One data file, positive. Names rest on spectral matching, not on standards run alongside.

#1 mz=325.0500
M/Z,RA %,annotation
162.0221,100,C5H8NO3S+
164.0379,22,C5H10NO3S+
283.0417,11,C8H15N2O5S2+
122.0272,10,C3H8NO2S+
116.0167,9,C4H6NOS+
279.0460,8,C9H15N2O4S2+
184.1701,4,
74.0061,4,C2H4NS+
237.0365,4,C7H13N2O3S2+
ID: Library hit: N,N'-Diacetyl-L-cystine; C10H16N2O6S2; [M+H]+; CC(=O)NC(CSSCC(NC(C)=O)C(=O)O)C(=O)O. (Organic acids and derivatives > Carboxylic acids and derivatives). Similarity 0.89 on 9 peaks. RT = 35 s

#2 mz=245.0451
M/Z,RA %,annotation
159.0088,100,C4H8NaO3S+
245.0452,15,C8H14NaO5S+ (precursor)
109.0259,10,C4H6NaO2+
221.9990,7,
125.0602,6,C7H9O2+
240.9104,5,
ID: C8H14NaO5S+; most likely C8H14O5S as [M+Na]+. No structure assigned. Another ion of the same compound would help confirm this. RT = 63 s

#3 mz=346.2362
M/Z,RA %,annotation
86.0967,100,C5H12N+
199.1806,41,C11H23N2O+
227.1762,11,C12H23N2O2+
102.0916,9,C5H12NO+
215.1404,7,C10H19N2O3+
123.1170,5,C9H15+
328.2233,4,C16H30N3O4+
ID: C16H32N3O5+; most likely C16H31N3O5 as [M+H]+. No structure assigned. Class: Polypeptides. RT = 89 s

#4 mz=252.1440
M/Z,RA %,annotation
217.1075,100,C10H17O5+
143.0705,75,C7H11O3+
161.0812,29,C7H13O4+
69.0702,19,C5H9+
125.0598,13,C7H9O2+
97.0651,9,C6H9O+
199.0959,9,C10H15O4+
218.1114,6,
115.0758,5,C6H11O2+
ID: C10H22NO6+; most likely C10H18O6 as [M+NH4]+. No structure assigned. Class: Hydroxy acids and derivatives. RT = 98 s.
Structure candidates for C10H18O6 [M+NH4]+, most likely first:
7-(2,3-dihydroxypropoxy)-7-oxoheptanoic acid, O=C(O)CCCCCC(=O)OCC(O)CO (in silico), p=0.13
O=C(O)CCCCCC(=O)OC(CO)CO (in silico), p=0.05
other, p=0.82

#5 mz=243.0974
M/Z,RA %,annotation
127.0503,100,C5H7N2O2+
117.0546,26,C5H9O3+
99.0441,14,C5H7O2+
69.0338,5,C4H5O+
81.0337,5,C5H5O+
ID: Level 2: Thymidine | C10H14N2O5 | [M+H]+ | Cc1cn(C2CC(O)C(CO)O2)c(=O)nc1O. Belongs to Pyrimidine nucleosides. RT = 29 s

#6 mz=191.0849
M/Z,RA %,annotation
114.0551,100,C5H8NO2+
120.0479,70,C4H10NOS+
103.0213,56,C4H7OS+
149.0744,50,C5H13N2OS+
191.0848,44,C7H15N2O2S+ (precursor)
72.0447,20,C3H6NO+
132.0478,17,C5H10NOS+
102.0373,16,C4H8NS+
131.0638,13,C5H11N2S+
114.0377,13,C5H8NS+
78.0375,13,C2H8NS+
174.0586,12,C7H12NO2S+
167.9770,9,
139.9823,8,
105.9629,7,
116.9662,5,
ID: Ion formula C7H15N2O2S+; adduct and structure open. Class: Carboxylic acids and derivatives. RT = 109 s

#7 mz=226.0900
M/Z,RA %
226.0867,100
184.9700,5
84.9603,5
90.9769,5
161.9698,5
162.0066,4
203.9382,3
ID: No annotation. RT = 86 s

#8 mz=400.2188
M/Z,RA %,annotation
85.0287,100,C4H5O2+
145.0496,66,C6H9O4+
127.0392,34,C6H7O3+
73.0288,33,C3H5O2+
97.0287,28,C5H5O2+
89.0598,14,C4H9O2+
70.0656,11,
163.0601,11,C6H11O5+
72.0813,10,
133.0498,9,C5H9O4+
71.0859,9,C5H11+
69.0339,9,C4H5O+
87.0444,8,C4H7O2+
213.1597,8,
57.0340,8,C3H5O+
91.0390,8,C3H7O3+
126.0509,8,
359.1090,8,
111.0451,8,C6H7O2+
75.0807,8,C4H11O+
101.0590,7,C5H9O2+
90.0064,6,
56.0806,6,
61.9581,6,
ID: C16H34NO10+; most likely C16H30O10 as [M+NH4]+. No structure assigned. Class: Fatty Acyls. RT = 106 s.
Structure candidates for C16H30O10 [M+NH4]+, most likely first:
CC(C)CCOC1OC(COC2OCC(O)C(O)C2O)C(O)C(O)C1O, p=0.10
CCCCCOC1OC(COC2OCC(O)C(O)C2O)C(O)C(O)C1O (in silico), p=0.08
other, p=0.82

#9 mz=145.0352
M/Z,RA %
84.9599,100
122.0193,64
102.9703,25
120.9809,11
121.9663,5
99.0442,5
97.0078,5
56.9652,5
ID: Unknown. RT = 66 s

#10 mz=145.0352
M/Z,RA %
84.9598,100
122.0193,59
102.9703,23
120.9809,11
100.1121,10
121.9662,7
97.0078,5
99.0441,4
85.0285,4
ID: No confident match or formula. RT = 43 s

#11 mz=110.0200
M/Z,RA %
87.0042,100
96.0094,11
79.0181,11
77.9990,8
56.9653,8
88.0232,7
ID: Unknown. RT = 62 s

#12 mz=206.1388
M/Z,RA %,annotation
128.1071,100,C7H14NO+
142.1228,76,C8H16NO+
120.0809,53,C8H10N+
188.1281,42,C9H18NO3+
174.1126,32,C8H16NO3+
132.0656,26,C5H10NO3+
160.1334,20,C8H18NO2+
86.0965,18,C5H12N+
73.0525,16,
166.0860,13,
59.0495,13,C3H7O+
86.0601,12,C4H8NO+
81.0338,11,C5H5O+
201.0187,7,
84.9596,6,
87.0440,5,C4H7O2+
ID: C9H20NO4+; most likely C9H19NO4 as [M+H]+. No structure assigned. Class: Carboxylic acids and derivatives. RT = 30 s.
Structure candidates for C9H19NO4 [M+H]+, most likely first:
CC(C)CC(NC(C)C(O)O)C(=O)O, p=0.31
CCC(C)C(NC(C)C(O)O)C(=O)O, p=0.07
other, p=0.62

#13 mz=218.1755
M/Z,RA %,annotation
78.0552,100,C2H8NO2+
123.1168,29,C9H15+
218.1756,22,C11H24NO3+ (precursor)
60.0449,18,C2H6NO+
81.0702,14,C6H9+
200.0713,13,
172.9538,8,
100.0759,6,C5H10NO+
194.9445,5,
57.0704,4,C4H9+
ID: C11H24NO3+; most likely C11H23NO3 as [M+H]+. No structure assigned. RT = 108 s.
Structure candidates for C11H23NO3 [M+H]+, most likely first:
CC1(C)CC(O)CC(C)(C)N1CC(O)O (in silico), p=0.12
other, p=0.88

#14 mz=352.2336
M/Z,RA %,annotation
136.0759,100,
99.0442,69,C5H7O2+
101.0598,40,C5H9O2+
97.0651,35,C6H9O+
131.0705,27,C6H11O3+
72.0812,25,
159.1132,22,
113.0598,19,C6H9O2+
125.0600,19,C7H9O2+
166.0863,16,C9H12NO2+
86.0965,15,
120.0808,9,
221.0927,9,
89.0600,8,C4H9O2+
111.0804,8,C7H11O+
59.0496,8,C3H7O+
95.0857,8,C7H11+
71.0496,8,C4H7O+
253.1157,7,
189.1244,7,
73.0651,6,C4H9O+
187.1076,6,
143.1176,6,
193.0990,6,
83.0494,5,C5H7O+
216.7771,5,
132.1023,4,
179.0355,4,
ID: Ion formula C16H34NO7+; adduct and structure open. RT = 111 s

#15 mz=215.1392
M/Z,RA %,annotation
70.0655,100,C4H8N+
116.0707,39,C5H10NO2+
215.1394,28,C10H19N2O3+ (precursor)
72.0811,21,C4H10N+
84.9599,17,
176.9386,10,
116.1071,6,C6H14NO+
158.9279,5,
204.9337,5,
ID: C10H19N2O3+; most likely C10H18N2O3 as [M+H]+. No structure assigned. Class: Carboxylic acids and derivatives. RT = 25 s

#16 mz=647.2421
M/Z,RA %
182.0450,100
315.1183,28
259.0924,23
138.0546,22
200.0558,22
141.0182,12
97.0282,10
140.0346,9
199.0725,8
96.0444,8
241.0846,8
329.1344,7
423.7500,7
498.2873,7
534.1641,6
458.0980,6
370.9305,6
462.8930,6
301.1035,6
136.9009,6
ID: No annotation. RT = 66 s

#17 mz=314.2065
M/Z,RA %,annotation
215.1394,100,C10H19N2O3+
70.0655,76,C4H8N+
72.0811,19,C4H10N+
169.1336,16,C9H17N2O+
197.1290,14,C10H17N2O2+
314.2057,11,C15H28N3O4+ (precursor)
216.1433,7,
ID: C15H28N3O4+; most likely C15H27N3O4 as [M+H]+. No structure assigned. Class: Carboxylic acids and derivatives. RT = 69 s.
Structure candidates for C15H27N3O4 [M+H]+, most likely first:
Val-Pro-Val, CC(C)C(N)C(=O)N1CCCC1C(=O)NC(C(=O)O)C(C)C, p=0.22
Pro-Val-Val, CC(C)C(NC(=O)C(NC(=O)C1CCCN1)C(C)C)C(=O)O, p=0.08
Val-Val-Pro, CC(C)C(N)C(=O)NC(C(=O)N1CCCC1C(=O)O)C(C)C, p=0.06
other, p=0.64

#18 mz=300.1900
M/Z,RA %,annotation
70.0654,100,C4H8N+
229.1550,83,C11H21N2O3+
89.0599,60,
141.1017,52,C7H13N2O+
169.0973,31,C8H13N2O2+
133.0861,28,
116.0705,24,C5H10NO2+
102.0917,18,C5H12NO+
283.1750,11,
86.0964,11,C5H12N+
300.1895,9,C14H26N3O4+ (precursor)
157.1340,8,C8H17N2O+
84.9601,6,
149.9735,5,
64.0117,5,
50.9083,4,
ID: C14H26N3O4+; most likely C14H25N3O4 as [M+H]+. No structure assigned. RT = 81 s.
Structure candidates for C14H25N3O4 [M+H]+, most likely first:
Ala-Pro-Ile, CCC(C)C(NC(=O)C1CCCN1C(=O)C(C)N)C(=O)O, p=0.48
Ala-Pro-Leu, CC(C)CC(NC(=O)C1CCCN1C(=O)C(C)N)C(=O)O, p=0.12
other, p=0.40

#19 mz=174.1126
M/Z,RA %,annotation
128.1071,100,C7H14NO+
71.0495,22,C4H7O+
69.0339,17,C4H5O+
99.0441,15,C5H7O2+
151.9378,13,
83.0493,10,C5H7O+
129.0546,9,C6H9O3+
57.0340,7,C3H5O+
100.1121,7,C6H14N+
87.0443,7,C4H7O2+
147.0652,7,
72.0448,6,C3H6NO+
174.1131,6,C8H16NO3+ (precursor)
150.0150,6,
85.0286,5,C4H5O2+
133.9266,5,
122.0191,5,
86.0967,4,C5H12N+
101.0598,4,C5H9O2+
111.0441,4,C6H7O2+
132.9027,4,
ID: C8H16NO3+; most likely C8H15NO3 as [M+H]+. No structure assigned. RT = 30 s

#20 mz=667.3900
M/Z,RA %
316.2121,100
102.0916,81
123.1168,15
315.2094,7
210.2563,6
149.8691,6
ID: Unassigned. RT = 100 s

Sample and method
Source given for the study: environmental samples
Instrument: Q Exactive
Study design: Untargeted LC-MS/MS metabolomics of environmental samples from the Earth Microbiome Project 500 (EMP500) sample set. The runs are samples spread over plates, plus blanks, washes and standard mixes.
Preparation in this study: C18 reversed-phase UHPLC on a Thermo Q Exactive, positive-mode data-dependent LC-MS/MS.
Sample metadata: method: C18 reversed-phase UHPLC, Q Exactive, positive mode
Dataset: EMP 500 Metabolomics
